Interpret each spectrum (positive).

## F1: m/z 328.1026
85.0285 (11, C4H5O2+), 92.0494 (3, C6H6N+), 97.0284 (3, C5H5O2+), 127.0389 (3, C6H7O3+), 145.0495 (2, C6H9O4+ loss of C8H9NO4), 148.0392 (100, C8H6NO2+ loss of C6H12O6), 166.0499 (38, C8H8NO3+ loss of C6H10O5), 292.1171 (2), 310.0914 (3), 310.1280 (3)
What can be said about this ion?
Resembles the [M+H]+ spectrum of 3-[4-[(2S,3R,4S,5S,6R)-3,4,5-trihydroxy-6-(hydroxymethyl)oxan-2-yl]oxyphenyl]prop-2-enoic acid (O=C(O)C=Cc1ccc(OC2OC(CO)C(O)C(O)C2O)cc1, m/z 327.1074); the precursor differs by +N -CH. So [M+H]+ of C14H17NO8. The formula is firmer than the structure. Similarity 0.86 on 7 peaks. Eluted at 0.5 min.

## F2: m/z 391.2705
84.0808 (3, C5H10N+), 98.0966 (6, C6H12N+), 100.0757 (6, C5H10NO+), 112.1120 (11, C7H14N+), 129.1387 (9, C7H17N2+), 146.0657 (1), 147.0440 (9, C9H7O2+), 149.0233 (29, C8H5O3+), 155.1180 (5, C8H15N2O+), 171.1492 (3, C9H19N2O+), 197.1284 (7, C10H17N2O2+ loss of C11H18N2O), 204.1021 (9, C12H14NO2+ loss of C9H21N3O), 242.1846 (3), 245.2335 (8, C12H29N4O+ loss of C9H6O2), 254.1863 (9, C13H24N3O2+ loss of C8H11NO), 256.2021 (13, C13H26N3O2+ loss of C8H9NO), 271.2124 (20, C13H27N4O2+ loss of C8H8O), 285.0732 (2), 317.1852 (2, C18H25N2O3+ loss of C3H10N2), 330.7538 (2), 374.2451 (2, C21H32N3O3+ loss of NH3), 391.2710 (100, C21H35N4O3+ (precursor))
Identity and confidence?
C21H35N4O3+; most likely C21H34N4O3 as [M+H]+. No structure assigned. Estimated probability 0.72. Eluted at 0.5 min.

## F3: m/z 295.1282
86.0965 (100, C5H12N+), 207.1123 (5, C11H15N2O2+ loss of C3H4O3), 217.0972 (9, C12H13N2O2+ loss of C2H6O3), 249.1234 (6, C13H17N2O3+ loss of CH2O2), 263.1025 (35, C13H15N2O4+ loss of CH4O), 277.1177 (12, C14H17N2O4+ loss of H2O), 295.1287 (8, C14H19N2O5+ (precursor))
What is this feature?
Tentative composition C14H19N2O5+. Estimated probability 0.51. Eluted at 0.7 min.

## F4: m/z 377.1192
85.0284 (3), 96.0444 (3), 124.0392 (2), 152.0342 (46, C7H6NO3+), 180.0291 (100, C8H6NO4+ loss of C6H15NO6), 198.0396 (30, C8H8NO5+ loss of C6H13NO5)
Annotation?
C14H21N2O10+; most likely C14H17NO10 as [M+NH4]+. No structure assigned. Estimated probability 0.91. Eluted at 0.9 min.
Candidates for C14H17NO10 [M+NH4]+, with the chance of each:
- TRIBOA-glucoside, O=C1C(OC2OC(CO)C(O)C(O)C2O)Oc2cc(O)ccc2N1O (38%)
- Triglochinin, N#CC(OC1OC(CO)C(O)C(O)C1O)=C(C=CC(=O)O)CC(=O)O (3%)
- other (59%)

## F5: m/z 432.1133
85.0284 (8, C4H5O2+), 122.0601 (3), 150.0549 (13, C8H8NO2+), 178.0498 (100, C9H8NO3+), 252.0503 (74, C11H10NO6+ loss of C6H12O6), 270.0594 (5), 374.3934 (2)
Identity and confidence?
Composition C17H22NO12+; not identified further. Likely class: Organooxygen compounds. Estimated probability 0.92. Eluted at 0.9 min.

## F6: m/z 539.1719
85.0285 (9, C4H5O2+), 127.0388 (3), 145.0493 (6, C6H9O4+), 152.0342 (43, C7H6NO3+), 180.0291 (100, C8H6NO4+), 198.0397 (54, C8H8NO5+)
What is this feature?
C20H31N2O15+; most likely C20H27NO15 as [M+NH4]+. No structure assigned. Likely class: Benzoxazines. Estimated probability 0.99. Eluted at 0.9 min.

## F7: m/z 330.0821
85.0285 (10, C4H5O2+), 97.0283 (3), 110.0600 (3), 132.0446 (2), 168.0291 (100, C7H6NO4+ loss of C6H10O5), 168.0656 (8, C8H10NO3+ loss of C5H6O6), 217.1185 (11)
Which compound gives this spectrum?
Tentative composition C13H16NO9+. Estimated probability 0.88. Eluted at 1.0 min.

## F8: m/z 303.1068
81.0336 (14, C5H5O+), 85.0285 (13, C4H5O2+), 86.0964 (4), 97.0283 (12, C5H5O2+), 99.0440 (13, C5H7O2+), 101.0597 (100, C5H9O2+), 109.0283 (7, C6H5O2+ loss of C7H14O6), 111.0441 (4, C6H7O2+ loss of C7H12O6), 127.0392 (14, C6H7O3+ loss of C7H12O5), 143.0337 (5, C6H7O4+ loss of C7H12O4), 181.0859 (5, C10H13O3+ loss of C3H6O5), 199.0958 (5, C10H15O4+ loss of C3H4O4), 213.0393 (7, C9H9O6+ loss of C4H10O2), 231.0495 (6, C9H11O7+ loss of C4H8O), 285.0964 (15, C13H17O7+ loss of H2O), 303.1073 (5, C13H19O8+ (precursor))
What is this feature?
Composition C13H19O8+; not identified further. Another ion of the same compound would help confirm this. Estimated probability 0.91. Eluted at 1.0 min.

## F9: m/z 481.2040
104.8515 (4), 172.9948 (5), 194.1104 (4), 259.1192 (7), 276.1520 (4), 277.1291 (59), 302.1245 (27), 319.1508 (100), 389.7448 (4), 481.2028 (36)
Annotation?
Unassigned. Eluted at 1.2 min.

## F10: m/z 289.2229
84.0810 (8, C5H10N+), 90.9767 (21), 100.0757 (79, C5H10NO+ loss of C8H19N3O2), 112.1122 (89, C7H14N+ loss of C6H15N3O3), 129.1386 (100, C7H17N2+ loss of C6H12N2O3), 166.0497 (10), 171.1491 (68, C9H19N2O+ loss of C4H10N2O2), 203.2235 (5, C10H27N4+ loss of C3H2O3), 227.2246 (5), 235.2189 (4), 245.2330 (18, C12H29N4O+ loss of CO2), 289.2227 (9, C13H29N4O3+ (precursor))
What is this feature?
C13H29N4O3+; most likely C13H28N4O3 as [M+H]+. No structure assigned. Likely class: Carboxylic acids and derivatives. Estimated probability 0.93. Eluted at 1.3 min.
Candidates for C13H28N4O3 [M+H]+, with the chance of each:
- NCCCNCCCCNCCCNC(=O)CC(=O)O (in silico) (19%)
- other (81%)

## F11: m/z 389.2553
82.9209 (5), 147.0441 (100, C9H7O2+), 155.1176 (10, C8H15N2O+), 216.1024 (10, C13H14NO2+ loss of C8H19N3O), 226.1921 (8, C12H24N3O+ loss of C9H9NO2), 232.0346 (6), 243.2184 (6, C12H27N4O+ loss of C9H6O2), 244.0971 (19, C14H14NO3+ loss of C7H19N3), 291.8040 (5), 298.2304 (5), 301.1526 (10), 302.8774 (6), 318.1805 (8, C17H24N3O3+ loss of C4H9N), 361.0375 (6), 372.2290 (38, C21H30N3O3+ loss of NH3), 389.2550 (63, C21H33N4O3+ (precursor))
Which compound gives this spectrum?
Tentative composition C21H33N4O3+. Estimated probability 0.51. Eluted at 1.5 min.

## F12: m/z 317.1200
116.0703 (7), 155.0680 (8, C6H12NaO3+ loss of C6H10O5), 174.1319 (7), 185.0421 (13, C6H10NaO5+ loss of C6H12O3), 317.1210 (100, C12H22NaO8+ (precursor))
Annotation?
C12H22NaO8+; most likely C12H22O8 as [M+Na]+. No structure assigned. Another ion of the same compound would help confirm this. Estimated probability 0.91. Eluted at 1.5 min.

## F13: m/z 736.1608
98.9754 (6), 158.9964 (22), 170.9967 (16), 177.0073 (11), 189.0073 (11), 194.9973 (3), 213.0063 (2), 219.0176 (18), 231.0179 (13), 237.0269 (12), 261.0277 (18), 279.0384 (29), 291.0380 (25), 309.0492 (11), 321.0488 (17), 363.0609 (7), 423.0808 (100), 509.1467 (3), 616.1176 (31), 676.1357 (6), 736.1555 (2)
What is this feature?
Unknown. Eluted at 1.7 min.

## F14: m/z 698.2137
85.0285 (25, C4H5O2+), 97.0285 (6, C5H5O2+), 109.0284 (2), 110.0600 (3), 123.0441 (2), 127.0390 (11, C6H7O3+), 138.0549 (3), 145.0495 (21, C6H9O4+), 163.0601 (5, C6H11O5+), 166.0499 (74, C8H8NO3+), 194.0448 (100, C9H8NO4+), 212.0554 (41, C9H10NO5+), 447.3467 (3)
Annotation?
Composition C27H40NO20+; not identified further. Likely class: Benzoxazines. Estimated probability 1.00. Eluted at 1.7 min.

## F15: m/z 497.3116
84.0808 (6, C5H10N+), 98.0964 (10, C6H12N+), 100.0757 (5, C5H10NO+), 107.0491 (5, C7H7O+), 112.1121 (20, C7H14N+), 113.0708 (3, C5H9N2O+), 129.1386 (17, C7H17N2+), 147.0440 (9, C9H7O2+), 155.1181 (7, C8H15N2O+), 203.1183 (3, C12H15N2O+), 204.1021 (11, C12H14NO2+), 206.1177 (4, C12H16NO2+), 275.1747 (3, C16H23N2O2+), 277.1906 (4, C16H25N2O2+), 303.1699 (8, C17H23N2O3+ loss of C11H18N2O), 348.2289 (4, C19H30N3O3+ loss of C9H11NO), 351.2749 (6, C19H35N4O2+ loss of C9H6O2), 360.2288 (6, C20H30N3O3+ loss of C8H11NO), 362.2438 (14, C20H32N3O3+ loss of C8H9NO), 377.2549 (24, C20H33N4O3+ loss of C8H8O), 480.2830 (3), 497.3118 (100, C28H41N4O4+ (precursor))
What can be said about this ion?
C28H41N4O4+; most likely C28H40N4O4 as [M+H]+. No structure assigned. Estimated probability 0.91. Eluted at 1.8 min.
Candidates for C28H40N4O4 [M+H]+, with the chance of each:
- O=C1CC(c2ccc(O)cc2)NCCCNCCCCN(C(=O)CCc2ccc(O)cc2)CCCN1 (in silico) (20%)
- other (80%)

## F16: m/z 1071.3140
85.0285 (7, C4H5O2+), 97.0285 (2), 110.0600 (3), 123.0440 (3), 127.0389 (3), 138.0548 (3), 145.0496 (7, C6H9O4+), 166.0499 (76, C8H8NO3+), 194.0448 (100, C9H8NO4+), 212.0554 (50, C9H10NO5+), 447.3470 (2)
Identity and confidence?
C42H59N2O30+; most likely C21H29NO15 as [2M+H]+. No structure assigned. Likely class: Benzoxazines. Another ion of the same compound would help confirm this. Estimated probability 0.92. Eluted at 1.8 min.

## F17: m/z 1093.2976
203.0522 (4, C6H12NaO6+), 259.0785 (4, C9H16NaO7+), 347.0951 (100, C12H20NaO10+), 365.1053 (36), 393.1004 (27), 558.1426 (51)
Annotation?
Composition C42H58N2NaO30+; not identified further. Likely class: Benzoxazines. Estimated probability 0.93. Eluted at 1.9 min.

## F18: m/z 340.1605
81.0337 (8, C5H5O+), 85.0285 (74, C4H5O2+), 87.0077 (33, C3H3O3+), 97.0284 (34, C5H5O2+), 99.0440 (11, C5H7O2+), 105.0183 (100, C3H5O4+), 109.0284 (21, C6H5O2+), 127.0390 (83, C6H7O3+), 145.0496 (28, C6H9O4+ loss of C7H17NO5), 159.0289 (10, C6H7O5+ loss of C7H19NO4), 231.0498 (28), 249.0606 (7)
Which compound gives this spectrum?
C13H26NO9+; most likely C13H22O9 as [M+NH4]+. No structure assigned. Estimated probability 0.99. Eluted at 1.9 min.
Candidates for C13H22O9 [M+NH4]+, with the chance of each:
- CCCCOC1OC(COC(=O)CC(=O)O)C(O)C(O)C1O (in silico) (11%)
- CC(C)COC1OC(COC(=O)CC(=O)O)C(O)C(O)C1O (in silico) (3%)
- other (86%)

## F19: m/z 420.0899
172.0370 (5, C8H7NNaO2+), 245.0633 (6, C8H14NaO7+ loss of C9H5NO3), 334.0891 (19, C14H17NNaO7+ loss of C3H2O3), 366.7716 (3), 376.1012 (54, C16H19NNaO8+ loss of CO2), 381.3998 (3), 420.0900 (100, C17H19NNaO10+ (precursor))
Annotation?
C17H19NNaO10+; most likely C17H19NO10 as [M+Na]+. No structure assigned. Estimated probability 0.90. Eluted at 1.9 min.
Candidates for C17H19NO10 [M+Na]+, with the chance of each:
- O=C(O)CC(=O)OCC1OC(OC2C(O)=Nc3ccccc32)C(O)C(O)C1O (in silico) (13%)
- O=C(O)CC(=O)OCC1OC(Oc2cc3cc[nH]c3cc2O)C(O)C(O)C1O (3%)
- other (84%)

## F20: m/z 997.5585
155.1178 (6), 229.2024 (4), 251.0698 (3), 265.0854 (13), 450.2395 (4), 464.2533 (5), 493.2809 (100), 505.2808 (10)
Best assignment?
No confident match or formula. Eluted at 2.2 min.

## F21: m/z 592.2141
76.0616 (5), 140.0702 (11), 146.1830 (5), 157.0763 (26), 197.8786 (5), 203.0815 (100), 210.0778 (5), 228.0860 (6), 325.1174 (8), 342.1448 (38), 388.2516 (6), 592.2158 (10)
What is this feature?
Unassigned. Eluted at 2.4 min.

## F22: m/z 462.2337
127.0390 (6, C6H7O3+), 149.0961 (11, C10H13O+), 167.1064 (6, C10H15O2+), 175.0757 (9, C11H11O2+), 184.8747 (4), 187.1126 (6, C13H15O+), 199.1114 (29, C14H15O+), 201.1269 (8, C14H17O+), 217.1227 (27, C14H17O2+), 229.1215 (6, C15H17O2+), 231.0890 (6), 241.1224 (5, C16H17O2+), 247.1327 (86, C15H19O3+), 250.7148 (5), 265.1433 (100, C15H21O4+ loss of C6H15NO6), 308.0457 (5)
Best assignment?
C21H36NO10+; most likely C21H32O10 as [M+NH4]+. No structure assigned. Estimated probability 0.91. Eluted at 2.4 min.
Candidates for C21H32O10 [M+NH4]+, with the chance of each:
- dihydrophaseic acid 4-O-glucoside, CC(C=CC1(O)C2(C)COC1(C)CC(OC1OC(CO)C(O)C(O)C1O)C2)=CC(=O)O (41%)
- CC1C2(OC3OC(CO)C(O)C(O)C3O)CC34CC(=O)OC3(CC(O)C4C)C1(C)CO2 (11%)
- other (48%)

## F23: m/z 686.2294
99.9911 (4), 124.0426 (4), 145.0286 (10, C9H5O2+), 175.0390 (11, C10H7O3+), 177.0546 (100, C10H9O3+), 207.0655 (78, C11H11O4+), 208.0073 (5), 304.9370 (5), 339.1079 (5, C16H19O8+), 567.7351 (5)
What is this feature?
C30H40NO17+; most likely C30H36O17 as [M+NH4]+. No structure assigned. Estimated probability 0.93. Eluted at 2.6 min.
Candidates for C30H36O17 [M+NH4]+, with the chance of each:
- Tenuifoliside B, COc1cc(C=CC(=O)OC2C(O)C(CO)OC2(CO)OC2OC(COC(=O)c3ccc(O)cc3)C(O)C(O)C2O)cc(OC)c1O (16%)
- other (84%)

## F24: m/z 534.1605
119.0491 (8, C8H7O+), 147.0443 (11, C9H7O2+), 175.0391 (43, C10H7O3+), 207.0652 (100, C11H11O4+), 351.1084 (3)
What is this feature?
Composition C25H28NO12+; not identified further. Estimated probability 0.99. Eluted at 2.7 min.

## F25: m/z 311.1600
82.0654 (8, C5H8N+), 83.0493 (4, C5H7O+), 83.0732 (4), 84.0809 (100, C5H10N+), 85.0650 (7, C5H9O+), 110.0603 (6, C6H8NO+), 114.0914 (55, C6H12NO+ loss of C9H11NO4), 134.0598 (14, C8H8NO+ loss of C7H15NO4), 178.0500 (90, C9H8NO3+ loss of C6H15NO2), 215.0715 (4), 247.1071 (7, C13H15N2O3+ loss of C2H8O2), 255.1872 (3)
Which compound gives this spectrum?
Tentative composition C15H23N2O5+. Another ion of the same compound would help confirm this. Estimated probability 0.57. Eluted at 2.7 min.

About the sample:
Source: Zea mays, Bacillus subtilis
MS platform: Q-Exactive
Preparation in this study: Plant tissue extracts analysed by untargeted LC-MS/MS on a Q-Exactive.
Material: sprout
Time: time point T2
Data set: Corn Time Laps II
